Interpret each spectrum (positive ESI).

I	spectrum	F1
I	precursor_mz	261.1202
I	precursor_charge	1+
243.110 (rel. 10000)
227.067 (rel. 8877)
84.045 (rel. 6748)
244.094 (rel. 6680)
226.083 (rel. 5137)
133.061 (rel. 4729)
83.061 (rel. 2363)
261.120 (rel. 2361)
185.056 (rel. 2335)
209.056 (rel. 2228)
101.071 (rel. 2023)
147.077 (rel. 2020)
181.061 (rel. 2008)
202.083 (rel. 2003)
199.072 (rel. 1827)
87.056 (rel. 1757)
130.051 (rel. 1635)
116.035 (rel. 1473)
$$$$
Likely formula C9H16N4O5 ([M+H]+, ion C9H17N4O5+). Likely class: Carboxylic acids and derivatives. Confidence 1.00. Retention 574 s. CE 30.
Chance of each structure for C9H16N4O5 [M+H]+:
- 0.12 Asn-Gln, NC(=O)CCC(NC(=O)C(N)CC(N)=O)C(=O)O
- 0.06 Glutaminyl-asparagine, NC(=O)CCC(N)C(=O)NC(CC(N)=O)C(=O)O
- 0.82 not listed
Assigned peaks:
- 83.061 C4H7N2+ (C5H10N2O5 lost)
- 84.045 C4H6NO+ (C5H11N3O4 lost)
- 87.056 C3H7N2O+ (C6H10N2O4 lost)
- 101.071 C4H9N2O+ (C5H8N2O4 lost)
- 116.035 C4H6NO3+ (C5H11N3O2 lost)
- 130.051 C5H8NO3+ (C4H9N3O2 lost)
- 133.061 C4H9N2O3+ (C5H8N2O2 lost)
- 147.077 C5H11N2O3+ (C4H6N2O2 lost)
- 181.061 C8H9N2O3+ (CH8N2O2 lost)
- 185.056 C7H9N2O4+ (C2H8N2O lost)
- 199.072 C8H11N2O4+ (CH6N2O lost)
- 202.083 C7H12N3O4+ (C2H5NO lost)
- 226.083 C9H12N3O4+ (H2O + NH3 lost)
- 243.110 C9H15N4O4+ (H2O lost)
- 244.094 C9H14N3O5+ (NH3 lost)
- 261.120 C9H17N4O5+ (precursor)

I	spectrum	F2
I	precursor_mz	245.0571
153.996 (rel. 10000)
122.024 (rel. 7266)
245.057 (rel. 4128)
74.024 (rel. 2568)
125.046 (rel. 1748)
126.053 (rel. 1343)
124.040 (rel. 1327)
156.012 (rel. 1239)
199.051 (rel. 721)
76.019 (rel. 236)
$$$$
Not annotated. Retention 601 s. CE 30.

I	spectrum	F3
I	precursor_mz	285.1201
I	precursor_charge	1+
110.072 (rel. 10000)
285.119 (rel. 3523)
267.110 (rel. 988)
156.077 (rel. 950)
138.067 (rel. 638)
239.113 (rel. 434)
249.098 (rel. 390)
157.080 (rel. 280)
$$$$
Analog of Histidylserine (NC(Cc1cnc[nH]1)C(=O)NC(CO)C(=O)O); mass difference +42.0106, +C2H2O. Ion C11H17N4O5+, neutral C11H16N4O5. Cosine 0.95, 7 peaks. Retention 584 s. CE 30.
Assigned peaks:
- 110.072 C5H8N3+ (C6H9NO5 lost)
- 138.067 C6H8N3O+ (C5H9NO4 lost)
- 156.077 C6H10N3O2+ (C5H7NO3 lost)
- 249.098 C11H13N4O3+ (2 H2O lost)
- 267.110 C11H15N4O4+ (H2O lost)
- 285.119 C11H17N4O5+ (precursor)

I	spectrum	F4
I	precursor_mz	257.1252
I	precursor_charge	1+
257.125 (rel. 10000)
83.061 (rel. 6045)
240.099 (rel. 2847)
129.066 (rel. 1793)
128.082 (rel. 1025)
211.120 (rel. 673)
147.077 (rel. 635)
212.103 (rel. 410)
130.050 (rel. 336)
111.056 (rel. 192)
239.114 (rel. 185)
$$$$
The ion is C10H17N4O4+. Likely class: Carboxylic acids and derivatives. Confidence 1.00. Retention 568 s. CE 30.
Assigned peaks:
- 83.061 C4H7N2+ (C6H10N2O4 lost)
- 128.082 C5H10N3O+ (C5H7NO3 lost)
- 129.066 C5H9N2O2+ (C5H8N2O2 lost)
- 130.050 C5H8NO3+ (C5H9N3O lost)
- 147.077 C5H11N2O3+ (C5H6N2O lost)
- 211.120 C9H15N4O2+ (CH2O2 lost)
- 212.103 C9H14N3O3+ (CH3NO lost)
- 240.099 C10H14N3O4+ (NH3 lost)
- 257.125 C10H17N4O4+ (precursor)

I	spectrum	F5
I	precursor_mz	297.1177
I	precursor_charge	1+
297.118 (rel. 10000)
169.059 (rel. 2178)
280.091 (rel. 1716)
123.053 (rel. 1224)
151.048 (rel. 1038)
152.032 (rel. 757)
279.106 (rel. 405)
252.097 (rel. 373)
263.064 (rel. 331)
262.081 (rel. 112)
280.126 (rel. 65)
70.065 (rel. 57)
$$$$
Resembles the [M+Na]+ spectrum of Glycyl-L-glutamine (N=C(O)CCC(N=C(O)CN)C(=O)O, m/z 226.0798); the precursor differs by +C3H5NO. So [M+Na]+ of C10H18N4O5. Treat the relationship as a lead only. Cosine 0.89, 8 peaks. Retention 568 s. CE 30.
Assigned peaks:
- 123.053 C4H8N2NaO+ (C6H10N2O4 lost)
- 151.048 C5H8N2NaO2+ (C5H10N2O3 lost)
- 152.032 C5H7NNaO3+ (C5H11N3O2 lost)
- 169.059 C5H10N2NaO3+ (C5H8N2O2 lost)
- 279.106 C10H16N4NaO4+ (H2O lost)
- 280.091 C10H15N3NaO5+ (NH3 lost)
- 297.118 C10H18N4NaO5+ (precursor)

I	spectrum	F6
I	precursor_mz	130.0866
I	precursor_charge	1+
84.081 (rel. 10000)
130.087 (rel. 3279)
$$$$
Likely formula C6H11NO2 ([M+H]+, ion C6H12NO2+). Likely class: Carboxylic acids and derivatives. Confidence 0.97. Retention 580 s. CE 30.
Assigned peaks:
- 84.081 C5H10N+ (CH2O2 lost)
- 130.087 C6H12NO2+ (precursor)

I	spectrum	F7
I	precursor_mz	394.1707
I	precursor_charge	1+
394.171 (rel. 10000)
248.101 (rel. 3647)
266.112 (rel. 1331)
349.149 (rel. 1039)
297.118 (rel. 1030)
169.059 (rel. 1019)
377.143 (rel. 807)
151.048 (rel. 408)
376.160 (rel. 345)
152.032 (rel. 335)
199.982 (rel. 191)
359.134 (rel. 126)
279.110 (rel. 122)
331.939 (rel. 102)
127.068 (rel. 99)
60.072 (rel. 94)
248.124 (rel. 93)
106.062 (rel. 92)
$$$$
Likely formula C15H25N5O6 ([M+Na]+, ion C15H25N5NaO6+). Confidence 1.00. Retention 557 s. CE 30.
Chance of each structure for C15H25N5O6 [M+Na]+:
- 0.46 Pro-Gln-Gln, NC(=O)CCC(NC(=O)C(CCC(N)=O)NC(=O)C1CCCN1)C(=O)O
- 0.54 not listed
Assigned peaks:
- 151.048 C5H8N2NaO2+
- 152.032 C5H7NNaO3+
- 169.059 C5H10N2NaO3+
- 248.101 C10H15N3NaO3+ (C5H10N2O3 lost)
- 266.112 C10H17N3NaO4+ (C5H8N2O2 lost)
- 297.118 C10H18N4NaO5+ (C5H7NO lost)
- 349.149 C14H22N4NaO5+ (CH3NO lost)
- 376.160 C15H23N5NaO5+ (H2O lost)
- 394.171 C15H25N5NaO6+ (precursor)

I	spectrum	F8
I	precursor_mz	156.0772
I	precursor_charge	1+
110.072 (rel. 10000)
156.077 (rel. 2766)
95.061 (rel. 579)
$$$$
The ion is C6H10N3O2+. Likely class: Carboxylic acids and derivatives. May be an in-source fragment. Confidence 1.00. Retention 574 s. CE 30.
Assigned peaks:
- 95.061 C5H7N2+ (CH3NO2 lost)
- 110.072 C5H8N3+ (CH2O2 lost)
- 156.077 C6H10N3O2+ (precursor)

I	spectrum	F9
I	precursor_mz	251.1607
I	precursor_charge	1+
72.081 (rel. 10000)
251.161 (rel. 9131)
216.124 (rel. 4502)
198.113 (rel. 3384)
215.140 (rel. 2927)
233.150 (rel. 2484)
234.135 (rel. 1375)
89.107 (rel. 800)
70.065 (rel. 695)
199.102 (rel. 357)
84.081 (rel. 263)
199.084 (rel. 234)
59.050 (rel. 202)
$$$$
Likely formula C10H22N2O5 ([M+H]+, ion C10H23N2O5+). Likely class: Organooxygen compounds. Confidence 1.00. Retention 596 s. CE 30.
Chance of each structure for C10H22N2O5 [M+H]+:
- 0.05 NCCCCNCC(=O)C(O)C(O)C(O)CO (in silico)
- 0.04 NCCCCNC1C(O)OC(CO)C(O)C1O (in silico)
- 0.04 NCCCCNCC1(O)OC(CO)C(O)C1O (in silico)
- 0.03 NCCCCNC(C=O)C(O)C(O)C(O)CO (in silico)
- 0.84 not listed
Assigned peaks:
- 70.065 C4H8N+ (C6H15NO5 lost)
- 72.081 C4H10N+ (C6H13NO5 lost)
- 89.107 C4H13N2+ (C6H10O5 lost)
- 198.113 C10H16NO3+ (2 H2O + NH3 lost)
- 215.140 C10H19N2O3+ (2 H2O lost)
- 216.124 C10H18NO4+ (H2O + NH3 lost)
- 233.150 C10H21N2O4+ (H2O lost)
- 234.135 C10H20NO5+ (NH3 lost)
- 251.161 C10H23N2O5+ (precursor)

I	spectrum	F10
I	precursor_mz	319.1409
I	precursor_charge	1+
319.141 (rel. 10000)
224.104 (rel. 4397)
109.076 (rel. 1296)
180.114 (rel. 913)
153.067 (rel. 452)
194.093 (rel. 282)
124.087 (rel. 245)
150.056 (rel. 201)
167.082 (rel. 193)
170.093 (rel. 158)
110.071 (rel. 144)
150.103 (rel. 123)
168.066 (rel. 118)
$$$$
Ion formula probably C15H19N4O4+. Likely class: Carboxylic acids and derivatives. Confidence 0.69. Retention 573 s. CE 30.
Assigned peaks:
- 109.076 C6H9N2+
- 124.087 C6H10N3+ (C9H9NO4 lost)
- 150.056 C8H8NO2+ (C7H11N3O2 lost)
- 153.067 C7H9N2O2+ (C8H10N2O2 lost)
- 167.082 C8H11N2O2+ (C7H8N2O2 lost)
- 180.114 C9H14N3O+ (C6H5NO3 lost)
- 194.093 C9H12N3O2+ (C6H7NO2 lost)
- 224.104 C10H14N3O3+ (C5H5NO lost)
- 319.141 C15H19N4O4+ (precursor)

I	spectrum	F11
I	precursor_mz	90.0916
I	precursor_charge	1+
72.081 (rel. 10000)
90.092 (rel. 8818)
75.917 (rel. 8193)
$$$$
Likely formula C4H11NO ([M+H]+, ion C4H12NO+). Confidence 0.95. Retention 714 s. CE 30.
Chance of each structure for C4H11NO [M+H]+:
- 0.10 Dimethylethanolamine, CN(C)CCO
- 0.04 2-(ethylamino)ethanol, CCNCCO
- 0.03 N-methylpropan-1-amine oxide, CCC[NH+](C)[O-]
- 0.83 not listed
Assigned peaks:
- 72.081 C4H10N+ (H2O lost)
- 90.092 C4H12NO+ (precursor)

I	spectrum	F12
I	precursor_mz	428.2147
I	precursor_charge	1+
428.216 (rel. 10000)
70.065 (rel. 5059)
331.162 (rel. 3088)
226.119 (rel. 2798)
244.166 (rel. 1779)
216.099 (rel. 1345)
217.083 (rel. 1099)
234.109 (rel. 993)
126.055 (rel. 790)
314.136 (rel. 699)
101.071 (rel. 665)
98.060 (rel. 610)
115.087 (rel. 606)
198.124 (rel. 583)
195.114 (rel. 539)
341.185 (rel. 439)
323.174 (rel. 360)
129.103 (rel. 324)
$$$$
Likely formula C18H29N5O7 ([M+H]+, ion C18H30N5O7+). Confidence 0.99. Retention 545 s. CE 30.
Chance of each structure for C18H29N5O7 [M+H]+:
- 0.22 NC(=O)CCC(NC(=O)C1CCCN1C(=O)C1CCCN1)C(=O)NC(CO)C(=O)O (in silico)
- 0.78 not listed
Assigned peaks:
- 70.065 C4H8N+
- 98.060 C5H8NO+
- 101.071 C4H9N2O+
- 115.087 C5H11N2O+
- 126.055 C6H8NO2+
- 129.103 C6H13N2O+
- 195.114 C10H15N2O2+
- 198.124 C9H16N3O2+
- 216.099 C8H14N3O4+
- 217.083 C8H13N2O5+
- 226.119 C10H16N3O3+
- 234.109 C8H16N3O5+ (C10H14N2O2 lost)
- 244.166 C11H22N3O3+ (C7H8N2O4 lost)
- 314.136 C13H20N3O6+ (C5H10N2O lost)
- 331.162 C13H23N4O6+ (C5H7NO lost)
- 428.216 C18H30N5O7+ (precursor)

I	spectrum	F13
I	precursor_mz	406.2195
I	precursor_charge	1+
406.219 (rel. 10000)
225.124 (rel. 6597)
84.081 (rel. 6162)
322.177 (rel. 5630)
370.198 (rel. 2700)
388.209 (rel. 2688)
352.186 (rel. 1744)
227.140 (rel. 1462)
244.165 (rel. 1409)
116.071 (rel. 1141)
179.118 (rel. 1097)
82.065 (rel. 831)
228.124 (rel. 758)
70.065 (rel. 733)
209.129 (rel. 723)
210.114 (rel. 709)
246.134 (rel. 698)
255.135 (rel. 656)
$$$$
Likely formula C17H31N3O8 ([M+H]+, ion C17H32N3O8+). Likely class: Carboxylic acids and derivatives. Confidence 0.98. Retention 598 s. CE 30.
Chance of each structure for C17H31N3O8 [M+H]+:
- 0.08 NC(CCCCNCC(=O)C(O)C(O)C(O)CO)C(=O)N1CCCC1C(=O)O (in silico)
- 0.04 NCCCCC(NCC(=O)C(O)C(O)C(O)CO)C(=O)N1CCCC1C(=O)O (in silico)
- 0.03 NC(CCCCNCC1(O)OC(CO)C(O)C1O)C(=O)N1CCCC1C(=O)O (in silico)
- 0.85 not listed
Assigned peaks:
- 70.065 C4H8N+
- 82.065 C5H8N+
- 84.081 C5H10N+
- 116.071 C5H10NO2+
- 179.118 C10H15N2O+
- 209.129 C11H17N2O2+ (C6H15NO6 lost)
- 210.114 C11H16NO3+ (C6H16N2O5 lost)
- 225.124 C11H17N2O3+ (C6H15NO5 lost)
- 227.140 C11H19N2O3+ (C6H13NO5 lost)
- 228.124 C11H18NO4+ (C6H14N2O4 lost)
- 246.134 C11H20NO5+ (C6H12N2O3 lost)
- 255.135 C12H19N2O4+ (C5H13NO4 lost)
- 322.177 C16H24N3O4+ (CH8O4 lost)
- 370.198 C17H28N3O6+ (2 H2O lost)
- 388.209 C17H30N3O7+ (H2O lost)
- 406.219 C17H32N3O8+ (precursor)

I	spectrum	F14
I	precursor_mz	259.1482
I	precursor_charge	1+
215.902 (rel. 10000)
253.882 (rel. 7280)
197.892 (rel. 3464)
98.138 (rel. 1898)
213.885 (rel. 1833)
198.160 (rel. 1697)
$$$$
Unassigned. Retention 705 s. CE 30.

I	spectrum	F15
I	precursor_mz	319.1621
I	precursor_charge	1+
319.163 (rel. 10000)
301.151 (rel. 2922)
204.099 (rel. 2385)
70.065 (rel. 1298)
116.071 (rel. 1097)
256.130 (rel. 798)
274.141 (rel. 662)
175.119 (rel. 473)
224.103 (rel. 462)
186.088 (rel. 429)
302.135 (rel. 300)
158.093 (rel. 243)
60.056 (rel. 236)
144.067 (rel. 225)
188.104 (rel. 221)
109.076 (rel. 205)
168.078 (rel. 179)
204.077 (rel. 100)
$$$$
Likely formula C12H22N4O6 ([M+H]+, ion C12H23N4O6+). Likely class: Carboxylic acids and derivatives. Confidence 0.87. Retention 588 s. CE 30.
Chance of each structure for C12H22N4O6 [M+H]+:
- 0.32 Imidazolone A, NC(CCCN=C1NC(=O)C(CC(O)C(O)CO)N1)C(=O)O
- 0.09 NC1=NC(CC(O)C(O)CO)C(=O)N1CCCC(N)C(=O)O
- 0.07 N=C1NC(=O)C(CC(O)C(O)CO)N1CCCC(N)C(=O)O
- 0.04 CC1(O)NC(=NCCCC(N)C(=O)O)NC(C)(C(=O)O)C1O
- 0.48 not listed
Assigned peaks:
- 70.065 C4H8N+
- 109.076 C6H9N2+
- 116.071 C5H10NO2+
- 144.067 C6H10NO3+ (C6H13N3O3 lost)
- 158.093 C6H12N3O2+ (C6H11NO4 lost)
- 168.078 C7H10N3O2+ (C5H13NO4 lost)
- 175.119 C6H15N4O2+ (C6H8O4 lost)
- 186.088 C7H12N3O3+ (C5H11NO3 lost)
- 204.099 C7H14N3O4+ (C5H9NO2 lost)
- 224.103 C10H14N3O3+ (C2H9NO3 lost)
- 256.130 C11H18N3O4+ (CH5NO2 lost)
- 274.141 C11H20N3O5+ (CH3NO lost)
- 301.151 C12H21N4O5+ (H2O lost)
- 302.135 C12H20N3O6+ (NH3 lost)
- 319.163 C12H23N4O6+ (precursor)

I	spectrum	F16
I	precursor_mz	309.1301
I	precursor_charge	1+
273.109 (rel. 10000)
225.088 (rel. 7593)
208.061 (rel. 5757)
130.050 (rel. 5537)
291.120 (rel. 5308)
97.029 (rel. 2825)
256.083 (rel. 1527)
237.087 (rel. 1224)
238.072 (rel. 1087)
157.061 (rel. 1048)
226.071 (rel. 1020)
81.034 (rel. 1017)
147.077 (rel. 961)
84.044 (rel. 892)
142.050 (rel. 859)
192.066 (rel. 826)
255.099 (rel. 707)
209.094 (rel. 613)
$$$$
Likely formula C11H20N2O8 ([M+H]+, ion C11H21N2O8+). Likely class: Carboxylic acids and derivatives. Confidence 1.00. Retention 562 s. CE 30.
Chance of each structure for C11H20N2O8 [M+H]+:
- 0.45 NC(=O)CCC(NCC(=O)C(O)C(O)C(O)CO)C(=O)O
- 0.03 NC(=O)CCC(NC(C=O)C(O)C(O)C(O)CO)C(=O)O (in silico)
- 0.52 not listed
Assigned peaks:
- 81.034 C5H5O+
- 84.044 C4H6NO+
- 97.029 C5H5O2+
- 130.050 C5H8NO3+ (C6H13NO5 lost)
- 142.050 C6H8NO3+ (C5H13NO5 lost)
- 147.077 C5H11N2O3+ (C6H10O5 lost)
- 157.061 C6H9N2O3+ (C5H12O5 lost)
- 192.066 C10H10NO3+ (CH11NO5 lost)
- 208.061 C10H10NO4+ (CH11NO4 lost)
- 225.088 C10H13N2O4+ (CH8O4 lost)
- 226.071 C10H12NO5+ (CH9NO3 lost)
- 237.087 C11H13N2O4+ (H8O4 lost)
- 238.072 C11H12NO5+ (H9NO3 lost)
- 255.099 C11H15N2O5+ (3 H2O lost)
- 256.083 C11H14NO6+ (2 H2O + NH3 lost)
- 273.109 C11H17N2O6+ (2 H2O lost)
- 291.120 C11H19N2O7+ (H2O lost)

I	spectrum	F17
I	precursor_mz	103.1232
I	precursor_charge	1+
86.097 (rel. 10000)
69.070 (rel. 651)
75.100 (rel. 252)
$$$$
Cadaverine, NCCCCCN; C5H14N2, [M+H]+. No standard was run. Likely class: Organonitrogen compounds. Confidence 0.91. Retention 552 s. CE 30.
Chance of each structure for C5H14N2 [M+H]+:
- 0.91 Cadaverine, NCCCCCN
- 0.09 not listed
Assigned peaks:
- 86.097 C5H12N+ (NH3 lost)

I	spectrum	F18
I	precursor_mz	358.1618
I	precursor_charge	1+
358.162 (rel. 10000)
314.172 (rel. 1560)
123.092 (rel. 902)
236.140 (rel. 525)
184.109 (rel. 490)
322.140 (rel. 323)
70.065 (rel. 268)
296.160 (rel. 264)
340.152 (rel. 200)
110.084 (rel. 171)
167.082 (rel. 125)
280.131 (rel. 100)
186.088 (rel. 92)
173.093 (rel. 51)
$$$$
The ion is C15H24N3O7+. Confidence 0.95. Retention 550 s. CE 30.
Assigned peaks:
- 70.065 C4H8N+
- 123.092 C7H11N2+
- 167.082 C8H11N2O2+ (C7H13NO5 lost)
- 184.109 C8H14N3O2+ (C7H10O5 lost)
- 186.088 C7H12N3O3+ (C8H12O4 lost)
- 236.140 C12H18N3O2+ (C3H6O5 lost)
- 280.131 C13H18N3O4+ (C2H6O3 lost)
- 314.172 C14H24N3O5+ (CO2 lost)
- 322.140 C15H20N3O5+ (2 H2O lost)
- 358.162 C15H24N3O7+ (precursor)

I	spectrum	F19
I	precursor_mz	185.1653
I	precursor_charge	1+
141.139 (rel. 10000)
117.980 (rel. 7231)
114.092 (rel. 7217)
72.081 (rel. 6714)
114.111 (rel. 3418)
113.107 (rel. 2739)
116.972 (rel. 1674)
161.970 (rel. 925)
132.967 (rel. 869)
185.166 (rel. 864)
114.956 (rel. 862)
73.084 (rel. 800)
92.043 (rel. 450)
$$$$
The ion is C10H21N2O+. Confidence 0.98. Retention 738 s. CE 30.
Assigned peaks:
- 72.081 C4H10N+ (C6H11NO lost)
- 113.107 C6H13N2+ (C4H8O lost)
- 114.092 C6H12NO+ (C4H9N lost)
- 141.139 C8H17N2+ (C2H4O lost)
- 185.166 C10H21N2O+ (precursor)

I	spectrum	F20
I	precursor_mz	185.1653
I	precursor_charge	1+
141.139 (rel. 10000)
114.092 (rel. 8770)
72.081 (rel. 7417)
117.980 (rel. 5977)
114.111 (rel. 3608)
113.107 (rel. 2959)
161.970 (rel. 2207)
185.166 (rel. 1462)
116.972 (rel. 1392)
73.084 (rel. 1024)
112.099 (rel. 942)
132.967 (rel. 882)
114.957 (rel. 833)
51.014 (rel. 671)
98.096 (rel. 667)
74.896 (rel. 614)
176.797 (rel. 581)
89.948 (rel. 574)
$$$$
The ion is C10H21N2O+. Confidence 0.98. Retention 764 s. CE 30.
Assigned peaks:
- 72.081 C4H10N+ (C6H11NO lost)
- 98.096 C6H12N+ (C4H9NO lost)
- 113.107 C6H13N2+ (C4H8O lost)
- 114.092 C6H12NO+ (C4H9N lost)
- 141.139 C8H17N2+ (C2H4O lost)
- 185.166 C10H21N2O+ (precursor)

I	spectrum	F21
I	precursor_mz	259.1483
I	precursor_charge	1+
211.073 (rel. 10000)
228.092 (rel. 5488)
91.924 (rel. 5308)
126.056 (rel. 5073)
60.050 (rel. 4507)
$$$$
Unassigned. Retention 604 s. CE 30.

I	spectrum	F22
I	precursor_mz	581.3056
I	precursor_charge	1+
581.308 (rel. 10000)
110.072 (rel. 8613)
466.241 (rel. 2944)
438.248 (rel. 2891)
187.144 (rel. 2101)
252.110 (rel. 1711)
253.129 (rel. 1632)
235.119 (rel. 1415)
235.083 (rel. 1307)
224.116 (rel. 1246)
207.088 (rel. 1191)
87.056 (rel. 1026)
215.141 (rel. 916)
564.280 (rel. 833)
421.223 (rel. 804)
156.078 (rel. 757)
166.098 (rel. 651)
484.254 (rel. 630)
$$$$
Likely formula C25H40N8O8 ([M+H]+, ion C25H41N8O8+). Likely class: Polypeptides. Confidence 1.00. Retention 547 s. CE 30.
Chance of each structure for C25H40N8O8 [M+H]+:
- 0.06 CC(C)CC(NC(=O)C(N)C(C)O)C(=O)NC(CC(N)=O)C(=O)NC(Cc1cnc[nH]1)C(=O)N1CCCC1C(=O)O (in silico)
- 0.04 CCC(C)C(NC(=O)C(N)C(C)O)C(=O)NC(CC(N)=O)C(=O)NC(Cc1cnc[nH]1)C(=O)N1CCCC1C(=O)O (in silico)
- 0.90 not listed
Assigned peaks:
- 87.056 C3H7N2O+
- 110.072 C5H8N3+
- 156.078 C6H10N3O2+
- 166.098 C8H12N3O+
- 187.144 C9H19N2O2+
- 224.116 C11H16N2O3+•
- 235.083 C10H11N4O3+
- 252.110 C10H14N5O3+
- 253.129 C10H21O7+
- 438.248 C19H32N7O5+ (C6H9NO3 lost)
- 466.241 C20H32N7O6+ (C5H9NO2 lost)
- 564.280 C25H38N7O8+ (NH3 lost)
- 581.308 C25H41N8O8+ (precursor)

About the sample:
Acquired on: Thermo Q Exactive Plus Orbitrap
Method: HILIC, positive mode
Run type: pooled QC
Run details: material: Jejunum
Dataset: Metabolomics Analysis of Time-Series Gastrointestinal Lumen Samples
